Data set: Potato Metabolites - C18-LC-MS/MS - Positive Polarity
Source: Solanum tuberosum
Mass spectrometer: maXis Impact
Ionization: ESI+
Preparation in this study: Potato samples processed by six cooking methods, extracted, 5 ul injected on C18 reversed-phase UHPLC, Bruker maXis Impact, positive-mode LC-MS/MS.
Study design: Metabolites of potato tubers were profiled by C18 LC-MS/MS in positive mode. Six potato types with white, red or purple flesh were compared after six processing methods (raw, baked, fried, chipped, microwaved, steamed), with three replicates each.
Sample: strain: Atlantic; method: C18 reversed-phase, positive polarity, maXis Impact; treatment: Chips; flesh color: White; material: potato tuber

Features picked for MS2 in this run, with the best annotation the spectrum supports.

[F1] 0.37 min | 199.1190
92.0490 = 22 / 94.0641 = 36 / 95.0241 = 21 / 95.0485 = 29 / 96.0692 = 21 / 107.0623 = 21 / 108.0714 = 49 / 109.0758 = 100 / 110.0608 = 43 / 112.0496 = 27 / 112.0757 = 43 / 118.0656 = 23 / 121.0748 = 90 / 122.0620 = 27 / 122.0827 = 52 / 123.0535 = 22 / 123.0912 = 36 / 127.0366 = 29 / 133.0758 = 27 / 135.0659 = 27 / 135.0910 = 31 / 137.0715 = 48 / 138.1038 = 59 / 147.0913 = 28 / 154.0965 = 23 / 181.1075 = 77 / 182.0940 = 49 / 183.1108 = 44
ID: C8H15N4O2+; most likely C8H14N4O2 as [M+H]+. No structure assigned. Confidence 0.81.
Fragment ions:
181.1075 C8H13N4O+ (H2O lost)
154.0965 C7H12N3O+ (CH3NO lost)
137.0715 C7H9N2O+ (CH6N2O lost)
135.0659 C6H7N4+ (C2H8O2 lost)
127.0366 C4H5N3O2+•
123.0912 C7H11N2+ (CH4N2O2 lost)
122.0827 C7H10N2+•
121.0748 C7H9N2+ (CH6N2O2 lost)
112.0757 C6H10NO+ (C2H5N3O lost)
112.0496 C4H6N3O+ (C4H9NO lost)
110.0608 C6H8NO+ (C2H7N3O lost)
109.0758 C6H9N2+ (C2H6N2O2 lost)
95.0485 C6H7O+
95.0241 C4H3N2O+
94.0641 C6H8N+
92.0490 C6H6N+

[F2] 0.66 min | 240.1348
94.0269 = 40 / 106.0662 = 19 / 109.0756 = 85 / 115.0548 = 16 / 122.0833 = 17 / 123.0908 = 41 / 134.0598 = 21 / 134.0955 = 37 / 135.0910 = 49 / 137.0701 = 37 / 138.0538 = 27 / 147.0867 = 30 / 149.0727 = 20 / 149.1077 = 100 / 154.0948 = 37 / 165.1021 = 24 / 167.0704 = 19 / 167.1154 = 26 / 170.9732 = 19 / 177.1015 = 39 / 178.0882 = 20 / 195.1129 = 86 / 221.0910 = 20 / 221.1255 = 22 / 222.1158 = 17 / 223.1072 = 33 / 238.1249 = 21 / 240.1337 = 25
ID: Tentative composition C11H18N3O3+. Confidence 0.63.
Fragment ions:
240.1337 C11H18N3O3+ (precursor)
223.1072 C11H15N2O3+ (NH3 lost)
195.1129 C10H15N2O2+ (CH3NO lost)
177.1015 C10H13N2O+ (CH5NO2 lost)
167.0704 C9H11O3+ (C2H7N3 lost)
165.1021 C9H13N2O+ (C2H5NO2 lost)
149.1077 C9H13N2+ (C2H5NO3 lost)
138.0538 C7H8NO2+
137.0701 C7H9N2O+
135.0910 C8H11N2+
134.0955 C9H12N+
134.0598 C8H8NO+
123.0908 C7H11N2+
122.0833 C7H10N2+•
115.0548 C9H7+
109.0756 C6H9N2+
106.0662 C7H8N+

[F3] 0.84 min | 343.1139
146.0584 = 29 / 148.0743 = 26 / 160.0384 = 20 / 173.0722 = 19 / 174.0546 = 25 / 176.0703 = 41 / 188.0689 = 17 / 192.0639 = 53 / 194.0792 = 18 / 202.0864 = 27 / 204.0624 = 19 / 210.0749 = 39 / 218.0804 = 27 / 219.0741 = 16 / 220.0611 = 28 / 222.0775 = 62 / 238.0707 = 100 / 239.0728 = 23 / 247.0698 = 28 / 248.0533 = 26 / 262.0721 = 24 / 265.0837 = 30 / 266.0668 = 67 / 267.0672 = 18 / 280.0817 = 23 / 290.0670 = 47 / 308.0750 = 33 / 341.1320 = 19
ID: Ion formula C14H19N2O8+; adduct and structure open. Confidence 0.97.
Fragment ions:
308.0750 C14H14NO7+ (H2O + NH3 lost)
290.0670 C14H12NO6+ (2 H2O + NH3 lost)
280.0817 C13H14NO6+ (CH5NO2 lost)
266.0668 C12H12NO6+ (C2H7NO2 lost)
265.0837 C12H13N2O5+ (C2H6O3 lost)
262.0721 C13H12NO5+ (CH7NO3 lost)
247.0698 C12H11N2O4+ (C2H8O4 lost)
238.0707 C11H12NO5+
222.0775 C11H12NO4+
220.0611 C11H10NO4+
218.0804 C12H12NO3+
210.0749 C10H12NO4+
202.0864 C12H12NO2+
192.0639 C10H10NO3+
176.0703 C10H10NO2+
174.0546 C10H8NO2+
173.0722 C10H9N2O+
160.0384 C9H6NO2+
148.0743 C9H10NO+

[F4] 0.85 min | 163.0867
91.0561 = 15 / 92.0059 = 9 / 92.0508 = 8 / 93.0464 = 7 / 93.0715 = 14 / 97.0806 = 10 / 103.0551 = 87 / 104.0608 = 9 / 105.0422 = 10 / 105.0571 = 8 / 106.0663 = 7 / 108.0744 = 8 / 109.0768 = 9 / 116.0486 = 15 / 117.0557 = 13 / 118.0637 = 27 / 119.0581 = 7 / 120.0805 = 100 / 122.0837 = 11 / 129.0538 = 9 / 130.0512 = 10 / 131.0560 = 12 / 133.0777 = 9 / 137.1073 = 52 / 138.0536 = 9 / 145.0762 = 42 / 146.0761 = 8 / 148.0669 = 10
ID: C9H11N2O+; most likely C9H10N2O as [M+H]+. No structure assigned. Confidence 0.98.
Fragment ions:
145.0762 C9H9N2+ (H2O lost)
120.0805 C8H10N+ (HNCO lost)
116.0486 C8H6N+ (CH5NO lost)
109.0768 C6H9N2+ (C3H2O lost)
103.0551 C8H7+ (CH4N2O lost)
Possible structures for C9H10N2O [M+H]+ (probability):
Aminorex, NC1=NCC(c2ccccc2)O1 0.46
1,2,3,5-tetrahydro-2,3-benzodiazepin-4-one, O=C1Cc2ccccc2CNN1 0.10
not listed 0.44

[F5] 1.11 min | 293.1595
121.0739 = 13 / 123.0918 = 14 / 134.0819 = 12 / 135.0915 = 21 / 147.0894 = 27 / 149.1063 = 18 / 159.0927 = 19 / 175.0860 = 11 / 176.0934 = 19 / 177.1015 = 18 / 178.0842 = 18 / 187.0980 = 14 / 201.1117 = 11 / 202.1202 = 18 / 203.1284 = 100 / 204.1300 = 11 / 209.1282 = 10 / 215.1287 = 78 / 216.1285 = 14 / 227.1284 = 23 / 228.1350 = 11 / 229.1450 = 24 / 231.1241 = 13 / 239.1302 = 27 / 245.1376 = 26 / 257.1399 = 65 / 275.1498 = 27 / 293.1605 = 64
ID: C14H21N4O3+; most likely C14H20N4O3 as [M+H]+. No structure assigned. Confidence 0.94.
Fragment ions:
293.1605 C14H21N4O3+ (precursor)
275.1498 C14H19N4O2+ (H2O lost)
257.1399 C14H17N4O+ (2 H2O lost)
245.1376 C13H17N4O+ (CH4O2 lost)
239.1302 C14H15N4+ (3 H2O lost)
231.1241 C12H15N4O+ (C2H6O2 lost)
229.1450 C13H17N4+ (CH2O2 + H2O lost)
228.1350 C10H18N3O3+ (C4H3N lost)
227.1284 C13H15N4+ (CH6O3 lost)
215.1287 C12H15N4+ (C2H6O3 lost)
209.1282 C11H17N2O2+ (C3H4N2O lost)
203.1284 C11H15N4+ (C3H6O3 lost)
202.1202 C11H14N4+•
187.0980 C10H11N4+
178.0842 C8H10N4O+•
177.1015 C10H13N2O+
176.0934 C10H12N2O+•
175.0860 C10H11N2O+
159.0927 C10H11N2+
149.1063 C9H13N2+
135.0915 C8H11N2+
134.0819 C5H12NO3+
123.0918 C7H11N2+

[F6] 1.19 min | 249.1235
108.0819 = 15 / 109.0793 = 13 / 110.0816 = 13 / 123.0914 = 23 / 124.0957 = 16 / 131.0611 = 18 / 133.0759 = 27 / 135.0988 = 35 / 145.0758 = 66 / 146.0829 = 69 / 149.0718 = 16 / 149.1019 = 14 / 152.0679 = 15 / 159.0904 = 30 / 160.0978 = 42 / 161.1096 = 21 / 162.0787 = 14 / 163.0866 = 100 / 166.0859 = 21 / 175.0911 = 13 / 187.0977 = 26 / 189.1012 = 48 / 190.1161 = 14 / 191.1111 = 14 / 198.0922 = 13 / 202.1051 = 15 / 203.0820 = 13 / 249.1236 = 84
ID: Tentative composition C13H17N2O3+. Confidence 0.84.
Fragment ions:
249.1236 C13H17N2O3+ (precursor)
203.0820 C11H11N2O2+ (C2H6O lost)
189.1012 C11H13N2O+ (C2H4O2 lost)
187.0977 C12H13NO+•
166.0859 C9H12NO2+ (C4H5NO lost)
163.0866 C9H11N2O+ (C4H6O2 lost)
162.0787 C9H10N2O+•
160.0978 C7H14NO3+ (C6H3N lost)
159.0904 C10H11N2+ (C3H6O3 lost)
149.0718 C8H9N2O+
146.0829 C9H10N2+•
145.0758 C9H9N2+
133.0759 C8H9N2+
131.0611 C8H7N2+
123.0914 C7H11N2+
108.0819 C7H10N+

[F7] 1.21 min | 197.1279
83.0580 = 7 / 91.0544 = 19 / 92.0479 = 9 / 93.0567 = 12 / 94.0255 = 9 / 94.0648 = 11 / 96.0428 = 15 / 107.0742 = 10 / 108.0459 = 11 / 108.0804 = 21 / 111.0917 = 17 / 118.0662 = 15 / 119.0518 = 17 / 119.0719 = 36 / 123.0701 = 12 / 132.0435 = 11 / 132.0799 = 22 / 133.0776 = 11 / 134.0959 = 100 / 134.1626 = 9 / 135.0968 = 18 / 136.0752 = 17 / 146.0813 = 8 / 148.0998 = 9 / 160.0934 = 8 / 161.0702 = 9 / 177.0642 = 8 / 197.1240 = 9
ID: Ion formula C10H17N2O2+; adduct and structure open. Confidence 0.96.
Fragment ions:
136.0752 C8H10NO+ (C2H7NO lost)
134.0959 C9H12N+ (CH5NO2 lost)
132.0799 C9H10N+ (CH7NO2 lost)
119.0719 C8H9N+•
118.0662 C8H8N+ (C2H9NO2 lost)
111.0917 C6H11N2+ (C4H6O2 lost)
108.0804 C7H10N+ (C3H7NO2 lost)
94.0648 C6H8N+
93.0567 C6H7N+•
91.0544 C7H7+

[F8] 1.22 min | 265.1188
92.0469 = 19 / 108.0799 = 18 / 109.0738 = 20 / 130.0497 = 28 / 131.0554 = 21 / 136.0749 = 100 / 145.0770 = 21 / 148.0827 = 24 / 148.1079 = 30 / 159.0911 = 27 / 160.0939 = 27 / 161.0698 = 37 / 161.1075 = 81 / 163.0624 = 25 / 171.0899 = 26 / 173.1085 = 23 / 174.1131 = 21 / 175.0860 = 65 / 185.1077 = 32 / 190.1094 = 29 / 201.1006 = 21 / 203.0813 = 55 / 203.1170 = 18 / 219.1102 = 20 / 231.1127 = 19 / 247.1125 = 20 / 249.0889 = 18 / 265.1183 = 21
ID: Tentative composition C13H17N2O4+. Confidence 0.86.
Fragment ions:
265.1183 C13H17N2O4+ (precursor)
203.1170 C12H15N2O+ (CH2O3 lost)
203.0813 C11H11N2O2+ (C2H6O2 lost)
201.1006 C12H13N2O+ (CH2O2 + H2O lost)
190.1094 C11H14N2O+•
185.1077 C12H13N2+ (CH4O4 lost)
175.0860 C10H11N2O+ (C3H6O3 lost)
173.1085 C11H13N2+ (C2H4O4 lost)
163.0624 C9H9NO2+•
161.1075 C10H13N2+
161.0698 C9H9N2O+
159.0911 C10H11N2+
145.0770 C9H9N2+
136.0749 C8H10NO+
130.0497 C5H8NO3+
108.0799 C7H10N+

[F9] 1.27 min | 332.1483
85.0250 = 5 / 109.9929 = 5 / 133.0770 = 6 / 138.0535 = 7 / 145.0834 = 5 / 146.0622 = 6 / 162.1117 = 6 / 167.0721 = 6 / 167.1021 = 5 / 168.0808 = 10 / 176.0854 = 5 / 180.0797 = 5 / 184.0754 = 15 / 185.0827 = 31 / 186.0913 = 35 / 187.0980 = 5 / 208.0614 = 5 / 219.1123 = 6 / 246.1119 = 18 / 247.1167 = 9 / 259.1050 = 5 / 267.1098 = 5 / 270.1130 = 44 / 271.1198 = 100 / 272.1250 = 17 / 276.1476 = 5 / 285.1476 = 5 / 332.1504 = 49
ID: Ion formula C18H22NO5+; adduct and structure open. Confidence 0.91.
Fragment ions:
332.1504 C18H22NO5+ (precursor)
271.1198 C16H17NO3+•
270.1130 C16H16NO3+ (C2H6O2 lost)
246.1119 C14H16NO3+ (C4H6O2 lost)
208.0614 C10H10NO4+
186.0913 C12H12NO+
185.0827 C12H11NO+•
184.0754 C12H10NO+
180.0797 C13H10N+
168.0808 C12H10N+
162.1117 C7H16NO3+

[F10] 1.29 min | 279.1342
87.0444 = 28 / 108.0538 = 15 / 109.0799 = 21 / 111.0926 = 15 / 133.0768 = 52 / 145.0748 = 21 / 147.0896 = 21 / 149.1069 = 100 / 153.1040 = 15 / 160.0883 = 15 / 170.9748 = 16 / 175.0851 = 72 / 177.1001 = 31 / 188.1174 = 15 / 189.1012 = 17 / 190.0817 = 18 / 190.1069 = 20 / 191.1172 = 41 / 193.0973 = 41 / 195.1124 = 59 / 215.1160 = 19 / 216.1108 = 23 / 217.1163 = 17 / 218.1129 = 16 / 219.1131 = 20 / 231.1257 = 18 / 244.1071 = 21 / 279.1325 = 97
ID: Ion C14H19N2O4+; neutral C14H18N2O4, RDBE 7; structure open.
Fragment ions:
279.1325 C14H19N2O4+ (precursor)
219.1131 C12H15N2O2+ (C2H4O2 lost)
195.1124 C10H15N2O2+ (C4H4O2 lost)
193.0973 C10H13N2O2+ (C4H6O2 lost)
191.1172 C11H15N2O+ (C3H4O3 lost)
190.1069 C8H16NO4+ (C6H3N lost)
189.1012 C11H13N2O+ (C3H6O3 lost)
175.0851 C10H11N2O+
160.0883 C11H12O+•
149.1069 C9H13N2+
145.0748 C9H9N2+
133.0768 C8H9N2+
111.0926 C6H11N2+
87.0444 C4H7O2+

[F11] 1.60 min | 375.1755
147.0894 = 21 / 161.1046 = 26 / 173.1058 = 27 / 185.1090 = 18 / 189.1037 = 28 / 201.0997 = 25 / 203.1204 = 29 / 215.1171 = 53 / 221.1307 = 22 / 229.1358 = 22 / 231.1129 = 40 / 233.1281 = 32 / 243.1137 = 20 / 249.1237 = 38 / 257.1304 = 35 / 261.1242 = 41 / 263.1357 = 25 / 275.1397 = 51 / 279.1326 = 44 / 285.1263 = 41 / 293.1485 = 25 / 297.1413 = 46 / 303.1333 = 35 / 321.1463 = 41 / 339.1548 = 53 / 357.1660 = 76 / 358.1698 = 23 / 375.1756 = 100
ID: C16H27N2O8+; most likely C16H26N2O8 as [M+H]+. No structure assigned. Confidence 0.97.
Fragment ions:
375.1756 C16H27N2O8+ (precursor)
357.1660 C16H25N2O7+ (H2O lost)
339.1548 C16H23N2O6+ (2 H2O lost)
321.1463 C16H21N2O5+ (3 H2O lost)
303.1333 C16H19N2O4+ (H8O4 lost)
293.1485 C15H21N2O4+ (CH6O4 lost)
279.1326 C14H19N2O4+ (C2H8O4 lost)
275.1397 C15H19N2O3+
261.1242 C14H17N2O3+
249.1237 C13H17N2O3+
243.1137 C14H15N2O2+
233.1281 C13H17N2O2+
231.1129 C13H15N2O2+
215.1171 C13H15N2O+

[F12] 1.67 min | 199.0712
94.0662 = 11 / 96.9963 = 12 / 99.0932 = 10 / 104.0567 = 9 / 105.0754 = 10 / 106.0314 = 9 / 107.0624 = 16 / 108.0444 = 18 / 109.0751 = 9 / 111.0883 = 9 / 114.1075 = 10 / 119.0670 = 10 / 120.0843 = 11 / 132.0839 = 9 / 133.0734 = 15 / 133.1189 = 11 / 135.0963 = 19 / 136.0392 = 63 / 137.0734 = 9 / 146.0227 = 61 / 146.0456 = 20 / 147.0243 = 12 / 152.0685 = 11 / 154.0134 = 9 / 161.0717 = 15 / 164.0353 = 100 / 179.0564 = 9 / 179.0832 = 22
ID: Ion formula C8H11N2O4+; adduct and structure open. Confidence 0.91.
Fragment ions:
164.0353 C8H6NO3+ (H2O + NH3 lost)
154.0134 C6H4NO4+ (C2H7N lost)
146.0456 C5H8NO4+ (C3H3N lost)
136.0392 C7H6NO2+ (CH5NO2 lost)
109.0751 C6H9N2+ (C2H2O4 lost)
108.0444 C6H6NO+ (C2H5NO3 lost)
94.0662 C6H8N+
Possible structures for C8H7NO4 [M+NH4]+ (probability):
3-Aminophthalic acid, Nc1cccc(C(=O)O)c1C(=O)O 0.24
not listed 0.76

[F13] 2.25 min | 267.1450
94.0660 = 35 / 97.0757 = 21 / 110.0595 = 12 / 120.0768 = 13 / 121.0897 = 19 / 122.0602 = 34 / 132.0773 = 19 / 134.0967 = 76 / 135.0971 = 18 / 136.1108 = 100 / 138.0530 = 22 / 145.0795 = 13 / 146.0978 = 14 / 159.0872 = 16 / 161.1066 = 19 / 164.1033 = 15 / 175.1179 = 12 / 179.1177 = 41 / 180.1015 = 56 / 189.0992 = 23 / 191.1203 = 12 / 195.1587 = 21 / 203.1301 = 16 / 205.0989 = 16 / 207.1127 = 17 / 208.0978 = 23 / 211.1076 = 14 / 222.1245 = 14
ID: Best formula C12H18N4O3 as [M+H]+; not identified further.
Fragment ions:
222.1245 C11H16N3O2+ (CH3NO lost)
211.1076 C10H15N2O3+ (C2H4N2 lost)
208.0978 C11H14NO3+ (CH5N3 lost)
207.1127 C11H15N2O2+ (CH4N2O lost)
203.1301 C11H15N4+ (CH2O2 + H2O lost)
189.0992 C6H13N4O3+ (C6H6 lost)
180.1015 C10H14NO2+ (C2H5N3O lost)
179.1177 C10H15N2O+ (C2H4N2O2 lost)
175.1179 C6H15N4O2+ (C6H4O lost)
164.1033 C5H14N3O3+
161.1066 C10H13N2+
159.0872 C5H11N4O2+
138.0530 C5H6N4O+•
136.1108 C9H14N+
134.0967 C9H12N+
132.0773 C4H10N3O2+
122.0602 C7H8NO+
121.0897 C8H11N+•
120.0768 C3H10N3O2+
110.0595 C6H8NO+
97.0757 C5H9N2+
94.0660 C6H8N+

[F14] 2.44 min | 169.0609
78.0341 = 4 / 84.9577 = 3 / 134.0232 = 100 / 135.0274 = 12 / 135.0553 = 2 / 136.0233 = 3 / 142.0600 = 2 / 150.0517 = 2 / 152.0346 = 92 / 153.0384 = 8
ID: Ion formula C7H9N2O3+; adduct and structure open. Confidence 1.00.
Fragment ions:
152.0346 C7H6NO3+ (NH3 lost)
134.0232 C7H4NO2+ (H2O + NH3 lost)
Possible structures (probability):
2-Nitrosobenzoic acid, O=Nc1ccccc1C(=O)O as [M+NH4]+ 0.04
3-hydrazinyl-4-hydroxybenzoic acid, NNc1cc(C(=O)O)ccc1O as [M+H]+ 0.04
4H-Furo[3,2-b]pyrrole-5-carboxylic acid, O=C(O)c1cc2occc2[nH]1 as [M+NH4]+ 0.04
not listed 0.88

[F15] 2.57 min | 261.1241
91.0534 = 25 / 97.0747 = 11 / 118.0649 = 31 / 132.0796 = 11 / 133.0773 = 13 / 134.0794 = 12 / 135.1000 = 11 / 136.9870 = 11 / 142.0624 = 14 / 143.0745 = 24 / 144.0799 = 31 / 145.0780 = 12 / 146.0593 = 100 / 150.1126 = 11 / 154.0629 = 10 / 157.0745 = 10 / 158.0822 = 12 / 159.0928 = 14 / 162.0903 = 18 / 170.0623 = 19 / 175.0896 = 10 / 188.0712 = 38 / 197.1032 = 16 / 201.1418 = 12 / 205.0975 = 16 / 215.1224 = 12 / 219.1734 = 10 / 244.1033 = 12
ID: C14H17N2O3+; most likely C14H16N2O3 as [M+H]+. No structure assigned. Confidence 0.97.
Fragment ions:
205.0975 C11H13N2O2+ (C3H4O lost)
197.1032 C10H15NO3+•
188.0712 C11H10NO2+ (C3H7NO lost)
162.0903 C10H12NO+ (C4H5NO2 lost)
158.0822 C7H12NO3+
154.0629 C8H10O3+•
146.0593 C9H8NO+
144.0799 C10H10N+
132.0796 C9H10N+
118.0649 C8H8N+
97.0747 C5H9N2+
91.0534 C7H7+
Possible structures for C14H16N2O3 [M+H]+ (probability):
3-(1H-indol-3-yl)-2-(propanoylamino)propanoic acid, CCC(=O)NC(Cc1c[nH]c2ccccc12)C(=O)O (in silico) 0.12
3-(1H-indol-3-yl)-2-(2-oxopropylamino)propanoic acid, CC(=O)CNC(Cc1c[nH]c2ccccc12)C(=O)O 0.05
not listed 0.83

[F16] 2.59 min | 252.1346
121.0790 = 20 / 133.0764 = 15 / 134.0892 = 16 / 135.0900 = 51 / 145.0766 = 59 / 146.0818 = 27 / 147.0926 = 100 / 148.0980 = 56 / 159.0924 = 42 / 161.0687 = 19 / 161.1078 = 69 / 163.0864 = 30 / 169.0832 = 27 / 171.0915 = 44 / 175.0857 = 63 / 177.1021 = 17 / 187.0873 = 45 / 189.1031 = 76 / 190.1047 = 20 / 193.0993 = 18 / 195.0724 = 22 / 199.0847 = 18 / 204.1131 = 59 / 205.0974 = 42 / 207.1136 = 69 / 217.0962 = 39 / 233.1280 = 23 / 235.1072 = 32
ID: Tentative composition C12H18N3O3+. Confidence 0.66.
Fragment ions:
235.1072 C12H15N2O3+ (NH3 lost)
217.0962 C12H13N2O2+ (H2O + NH3 lost)
207.1136 C11H15N2O2+ (CH3NO lost)
205.0974 C11H13N2O2+ (CH5NO lost)
204.1131 C11H14N3O+ (CH4O2 lost)
189.1031 C11H13N2O+ (CH5NO2 lost)
187.0873 C11H11N2O+ (CH7NO2 lost)
177.1021 C10H13N2O+ (C2H5NO2 lost)
175.0857 C10H11N2O+ (C2H7NO2 lost)
171.0915 C11H11N2+ (CH7NO3 lost)
169.0832 C7H11N3O2+•
163.0864 C9H11N2O+ (C3H7NO2 lost)
161.1078 C10H13N2+ (C2H5NO3 lost)
159.0924 C10H11N2+ (C2H7NO3 lost)
148.0980 C6H14NO3+
145.0766 C9H9N2+
133.0764 C8H9N2+

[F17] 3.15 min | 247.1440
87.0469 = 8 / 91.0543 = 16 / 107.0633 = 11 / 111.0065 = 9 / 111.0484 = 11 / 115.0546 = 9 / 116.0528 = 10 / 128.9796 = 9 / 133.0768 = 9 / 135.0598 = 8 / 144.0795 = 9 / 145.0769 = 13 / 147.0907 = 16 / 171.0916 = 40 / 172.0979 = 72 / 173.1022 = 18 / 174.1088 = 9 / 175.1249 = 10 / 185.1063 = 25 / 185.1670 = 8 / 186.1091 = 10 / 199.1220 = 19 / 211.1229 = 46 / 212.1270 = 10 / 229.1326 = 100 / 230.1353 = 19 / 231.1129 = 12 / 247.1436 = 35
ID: Ion formula C14H19N2O2+; adduct and structure open. Confidence 0.99.
Fragment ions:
247.1436 C14H19N2O2+ (precursor)
231.1129 C13H15N2O2+ (CH4 lost)
229.1326 C14H17N2O+ (H2O lost)
211.1229 C14H15N2+ (2 H2O lost)
199.1220 C13H15N2+ (CH4O2 lost)
185.1063 C12H13N2+ (C2H6O2 lost)
171.0916 C11H11N2+ (C3H8O2 lost)
145.0769 C9H9N2+
144.0795 C10H10N+
133.0768 C8H9N2+
115.0546 C9H7+
91.0543 C7H7+

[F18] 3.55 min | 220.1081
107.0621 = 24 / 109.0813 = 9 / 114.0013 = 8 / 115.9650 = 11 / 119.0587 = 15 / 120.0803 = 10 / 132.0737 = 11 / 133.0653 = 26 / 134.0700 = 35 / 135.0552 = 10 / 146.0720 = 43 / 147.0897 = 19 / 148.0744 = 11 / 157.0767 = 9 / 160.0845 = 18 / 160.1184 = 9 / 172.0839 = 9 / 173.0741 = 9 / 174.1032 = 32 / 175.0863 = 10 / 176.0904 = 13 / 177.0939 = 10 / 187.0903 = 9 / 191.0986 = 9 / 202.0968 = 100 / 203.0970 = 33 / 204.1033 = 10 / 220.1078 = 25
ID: C11H14N3O2+; most likely C11H13N3O2 as [M+H]+. No structure assigned. Confidence 0.91.
Fragment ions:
220.1078 C11H14N3O2+ (precursor)
202.0968 C11H12N3O+ (H2O lost)
175.0863 C10H11N2O+ (CH3NO lost)
174.1032 C10H12N3+ (CH2O2 lost)
157.0767 C10H9N2+ (CH5NO2 lost)
146.0720 C8H8N3+ (C3H6O2 lost)
135.0552 C7H7N2O+ (C4H7NO lost)
134.0700 C7H8N3+ (C4H6O2 lost)
133.0653 C9H9O+ (C2H5N3O lost)
120.0803 C8H10N+

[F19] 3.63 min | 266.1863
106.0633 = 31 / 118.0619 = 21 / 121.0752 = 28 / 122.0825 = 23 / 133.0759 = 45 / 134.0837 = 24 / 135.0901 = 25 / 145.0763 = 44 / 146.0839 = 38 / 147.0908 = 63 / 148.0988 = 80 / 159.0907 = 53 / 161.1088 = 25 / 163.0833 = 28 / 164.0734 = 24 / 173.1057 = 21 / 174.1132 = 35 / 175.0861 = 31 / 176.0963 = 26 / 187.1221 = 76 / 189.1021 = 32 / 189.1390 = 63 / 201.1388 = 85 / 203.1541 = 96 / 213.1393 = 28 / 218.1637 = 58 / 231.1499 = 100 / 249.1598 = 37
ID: Tentative composition C14H24N3O2+. Confidence 0.56.
Fragment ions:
249.1598 C14H21N2O2+ (NH3 lost)
231.1499 C14H19N2O+ (H2O + NH3 lost)
218.1637 C13H20N3+ (CH4O2 lost)
213.1393 C14H17N2+ (2 H2O + NH3 lost)
203.1541 C13H19N2+ (CH5NO2 lost)
201.1388 C13H17N2+ (CH7NO2 lost)
189.1390 C12H17N2+ (C2H7NO2 lost)
189.1021 C11H13N2O+ (C3H11NO lost)
187.1221 C12H15N2+ (C2H9NO2 lost)
148.0988 C9H12N2+•
146.0839 C9H10N2+•
145.0763 C9H9N2+
134.0837 C8H10N2+•
133.0759 C8H9N2+
121.0752 C7H9N2+
118.0619 C3H8N3O2+

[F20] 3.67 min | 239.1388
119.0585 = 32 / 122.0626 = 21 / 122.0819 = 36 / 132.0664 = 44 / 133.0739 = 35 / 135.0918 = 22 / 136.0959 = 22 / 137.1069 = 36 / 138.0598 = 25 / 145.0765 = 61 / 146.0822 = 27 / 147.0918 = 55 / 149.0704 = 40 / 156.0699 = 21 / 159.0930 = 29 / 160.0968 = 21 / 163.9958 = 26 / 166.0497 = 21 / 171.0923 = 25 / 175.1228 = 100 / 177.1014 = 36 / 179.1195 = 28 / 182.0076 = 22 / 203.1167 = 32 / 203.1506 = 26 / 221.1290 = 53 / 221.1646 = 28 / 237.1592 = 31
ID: C12H19N2O3+; most likely C12H18N2O3 as [M+H]+. No structure assigned. Confidence 0.76.
Fragment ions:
221.1290 C12H17N2O2+ (H2O lost)
203.1167 C12H15N2O+ (2 H2O lost)
177.1014 C10H13N2O+ (C2H6O2 lost)
175.1228 C11H15N2+ (CH2O2 + H2O lost)
171.0923 C11H11N2+ (CH8O3 lost)
166.0497 C8H8NO3+ (C4H11N lost)
160.0968 C7H14NO3+ (C5H5N lost)
149.0704 C8H9N2O+ (C4H10O2 lost)
145.0765 C9H9N2+ (C3H10O3 lost)
137.1069 C8H13N2+
136.0959 C5H14NO3+
135.0918 C8H11N2+
132.0664 C5H10NO3+
122.0819 C4H12NO3+
